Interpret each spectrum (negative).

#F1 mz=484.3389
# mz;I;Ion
484.340;999;C25H46N3O6- (precursor)
130.087;213;C6H12NO2-
342.203;108;C16H28N3O5-
242.188;105;C12H24N3O2-
72.045;36;C3H6NO-
328.188;33;C15H26N3O5-
185.166;29;C10H21N2O-
229.156;28;C11H21N2O3-
138.056;18;C7H8NO2-
58.030;17;C2H4NO-
Identity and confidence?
Likely formula C25H47N3O6 ([M-H]-, ion C25H46N3O6-). Confidence 0.98.

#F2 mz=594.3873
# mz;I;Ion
594.388;999;C30H52N5O7- (precursor)
341.219;673;C16H29N4O4-
469.339;200;C24H45N4O5-
193.135;57;C11H17N2O-
323.209;55;C16H27N4O3-
410.240;48;C19H32N5O5-
228.172;45;C11H22N3O2-
210.161;34;C11H20N3O-
129.067;32;C5H9N2O2-
285.193;31;C13H25N4O3-
What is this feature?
The ion is C30H52N5O7-. Class: Peptidomimetics. Confidence 0.97.

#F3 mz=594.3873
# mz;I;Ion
594.388;999;C30H52N5O7- (precursor)
327.203;143;C15H27N4O4-
341.219;111;C16H29N4O4-
88.040;91;C3H6NO2-
469.339;66;C24H45N4O5-
228.171;54;C11H22N3O2-
320.234;41;C18H30N3O2-
193.134;38;C11H17N2O-
410.241;37;C19H32N5O5-
172.109;32;C7H14N3O2-
210.161;28;C11H20N3O-
285.193;27;C13H25N4O3-
154.098;25;C7H12N3O-
309.192;24;
159.077;23;C6H11N2O3-
338.245;23;C18H32N3O3-
267.182;21;
115.088;19;C5H11N2O-
What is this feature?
Likely formula C30H53N5O7 ([M-H]-, ion C30H52N5O7-). Class: Peptidomimetics. Confidence 1.00.
Structure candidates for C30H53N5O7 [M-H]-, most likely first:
emericellamide D, CCCCCCC(C)C1CC(=O)NCC(=O)NC(C(C)C)C(=O)NC(CC(C)C)C(=O)NC(C)C(=O)NC(C)C(=O)O1: 0.07
CCCCCCCCC1CC(=O)NCC(=O)NC(C(C)C)C(=O)NC(CC(C)C)C(=O)NC(C)C(=O)NC(C)C(=O)O1 (in silico): 0.07
emericellamide C, CCCCCCCC1OC(=O)C(C)NC(=O)C(C)NC(=O)C(CC(C)C)NC(=O)C(C(C)C)NC(=O)CNC(=O)C1C: 0.05
something else: 0.81

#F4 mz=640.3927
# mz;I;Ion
594.388;999;C30H52N5O7-
341.220;313;C16H29N4O4-
469.340;97;C24H45N4O5-
323.209;85;C16H27N4O3-
396.225;59;C18H30N5O5-
What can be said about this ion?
The ion is C31H54N5O9-. Class: Peptidomimetics. Confidence 1.00.

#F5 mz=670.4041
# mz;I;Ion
624.398;999;C31H54N5O8-
580.372;646;C29H50N5O7-
299.173;378;C13H23N4O4-
594.389;288;
61.988;255;
What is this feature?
The ion is C32H56N5O10-. Confidence 0.99.
